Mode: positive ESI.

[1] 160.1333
84.0457 1 C4H6NO+ (C4H12O lost)
84.0813 3 C5H10N+ (C3H8O2 lost)
84.9602 2
85.0289 1 C4H5O2+ (C4H13N lost)
86.0969 3 C5H12N+ (C3H6O2 lost)
98.0604 4 C5H8NO+ (C3H10O lost)
100.0760 3 C5H10NO+ (C3H8O lost)
102.0928 1 C5H12NO+ (C3H6O lost)
103.0405 4
113.9639 1
114.0915 1 C6H12NO+ (C2H6O lost)
116.0707 2 C5H10NO2+ (C3H8 lost)
116.1071 7 C6H14NO+ (C2H4O lost)
118.1243 1 C6H16NO+ (C2H2O lost)
119.9878 1
130.0862 2 C6H12NO2+ (C2H6 lost)
131.9743 1
132.1036 1 C6H14NO2+ (C2H4 lost)
137.9984 1
144.0654 1
156.9746 5
160.1330 100 C8H18NO2+ precursor
Ion formula C8H18NO2+; adduct and structure open. It comes off at 0.3 min.

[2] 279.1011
84.0449 40 C4H6NO+
84.9602 14
89.0603 11 C4H9O2+
104.0532 71 C4H10NS+
107.0718 9 C4H11O3+
120.0822 9 C8H10N+
130.0500 16 C5H8NO3+
133.0318 77 C5H9O2S+
149.0235 13 C8H5O3+
150.0583 100 C5H12NO2S+
173.0834 10
193.0970 10 C10H13N2O2+ (H6O3S lost)
207.0566 8
208.0425 9 C10H10NO2S+ (H9NO3 lost)
216.0723 9
219.0796 37 C8H15N2O3S+ (C2H4O2 lost)
233.0698 16
237.0901 12 C8H17N2O4S+ (C2H2O lost)
251.0797 13
262.0136 15
262.0791 10
279.1005 13 C10H19N2O5S+ precursor
C10H19N2O5S+; most likely C10H18N2O5S as [M+H]+. No structure assigned. Likely class: Carboxylic acids and derivatives. It comes off at 0.6 min.
Candidates for C10H18N2O5S [M+H]+, with the chance of each: gamma-Glutamylmethionine, CSCCC(NC(=O)CCC(N)C(=O)O)C(=O)O (11%) | something else (89%)

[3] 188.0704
83.0504 4
85.0290 16 C4H5O2+
88.0220 10
99.0455 12 C5H7O2+ (C6H3N lost)
111.0452 6 C6H7O2+ (C5H3N lost)
114.9723 5
118.0653 21 C8H8N+ (C3H2O2 lost)
123.9463 4
137.9884 6
138.9875 5
143.0729 5
144.0807 20 C10H10N+ (CO2 lost)
145.0495 11
146.0600 100 C9H8NO+ (C2H2O lost)
147.0640 8
155.0723 7
163.9421 4
165.9819 12
166.9810 9
170.0617 6 C11H8NO+ (H2O lost)
171.0658 10
188.0732 27 C11H10NO2+ precursor
Ion formula C11H10NO2+; adduct and structure open. It comes off at 1.0 min.

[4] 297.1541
84.9609 5
87.0445 41 C4H7O2+
89.0602 100 C4H9O2+
103.0393 92 C4H7O3+
103.0769 47 C5H11O2+
107.0717 22 C4H11O3+
123.0930 8
133.0859 53
149.0709 70
151.0985 6 C6H15O4+
163.0977 6 C7H15O4+
175.0881 14
177.1136 5 C8H17O4+
191.0931 5 C8H15O5+
192.0764 51
193.0631 7
193.0973 49
219.0798 16
236.1062 24
237.1255 7
255.1373 17
256.9091 5
C12H25O8+; most likely C12H24O8 as [M+H]+. No structure assigned. It comes off at 1.5 min.

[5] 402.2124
81.0709 4
84.0820 3
89.0609 2
102.0923 6 C5H12NO+
123.0929 3
123.1169 25 C9H15+
124.1215 3
133.0878 2
140.0683 14
145.0515 21 C6H9O4+
149.0714 4
162.0773 5 C6H12NO4+
167.1187 3
193.1361 2
202.1072 100 C9H16NO4+
203.1139 11
211.1461 6
219.1149 5 C17H15+
228.1246 2
237.1254 3
358.1947 3
402.2122 68 C19H32NO8+ precursor
C19H32NO8+; most likely C19H31NO8 as [M+H]+. No structure assigned. It comes off at 1.8 min.
Candidates for C19H31NO8 [M+H]+, with the chance of each: CC1(C)CC(OC(=O)CCC(=O)O)CC(C)(C)N1CCOC(=O)CCC(=O)O (in silico) (22%) | something else (78%)

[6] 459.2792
87.0454 6 C4H7O2+
89.0601 100 C4H9O2+ (*CCOCCO)
90.0644 4
131.0719 2
133.0876 57
134.0894 4
135.1183 2
177.1120 13 C8H17O4+ (*CCOCCOCCOCCO)
251.0839 3
Best structure, with high confidence: decaethylene glycol, OCCOCCOCCOCCOCCOCCOCCOCCOCCOCCO (C20H42O11, [M+H]+). Likely class: Organooxygen compounds. It comes off at 2.4 min.
Candidates for C20H42O11 [M+H]+, with the chance of each: decaethylene glycol, OCCOCCOCCOCCOCCOCCOCCOCCOCCOCCO (91%) | something else (9%)

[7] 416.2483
87.0454 94 C4H7O2+
89.0602 96 C4H9O2+
103.0405 54 C4H7O3+
103.0757 100 C5H11O2+
111.0454 30 C6H7O2+
117.0548 55 C5H9O3+
123.0934 49
131.0719 25 C6H11O3+
133.0877 77
147.1038 30
149.0728 27
155.0701 80
161.0824 23 C7H13O4+
173.0832 69
175.0993 24
177.1134 18 C8H17O4+
196.2086 36 C13H26N+
217.1098 35
345.1598 13
370.2303 26
371.2347 12
399.2291 25
Ion formula C17H38NO10+; adduct and structure open. It comes off at 2.5 min.

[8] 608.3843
87.0445 13 C4H7O2+
89.0602 100 C4H9O2+
90.0645 5
131.0719 4 C6H11O3+
133.0859 71
134.0909 4
175.0988 5 C8H15O4+
177.1145 20
221.1418 3
287.1533 4
591.3697 5
Ion formula C26H58NO14+; adduct and structure open. It comes off at 2.7 min.

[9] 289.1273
83.0505 2
89.0601 3
99.0444 100 C5H7O2+
100.0478 6
101.0600 4
103.0758 4
111.0443 8 C6H7O2+
129.0547 3
149.0709 2
155.0701 12
161.0808 4 C7H13O4+
173.0807 36 C8H13O4+
174.0841 3
178.9999 5
191.0811 4
242.2114 4
C13H21O7+; most likely C13H20O7 as [M+H]+. No structure assigned. It comes off at 3.2 min.

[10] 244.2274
114.0916 4 C6H12NO+
114.1275 2
116.1436 2
124.0464 2
128.1434 4 C8H18N+
149.0709 4
155.0700 3
159.0671 2
162.1269 2
163.0275 4
181.0620 26
198.2215 67 C13H28N+ (CH2O2 lost)
199.2248 10
244.2268 100 C14H30NO2+ precursor
C14H30NO2+; most likely C14H29NO2 as [M+H]+. No structure assigned. It comes off at 3.4 min.

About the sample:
Species: Homo sapiens
Mass spectrometer: Q Exactive
Study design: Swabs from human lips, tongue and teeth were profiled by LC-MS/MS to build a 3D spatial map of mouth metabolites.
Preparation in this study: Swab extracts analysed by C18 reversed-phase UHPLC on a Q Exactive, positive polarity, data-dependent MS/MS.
Material: mouth swab
Method: C18 RP-UHPLC, Q Exactive, positive mode
Study: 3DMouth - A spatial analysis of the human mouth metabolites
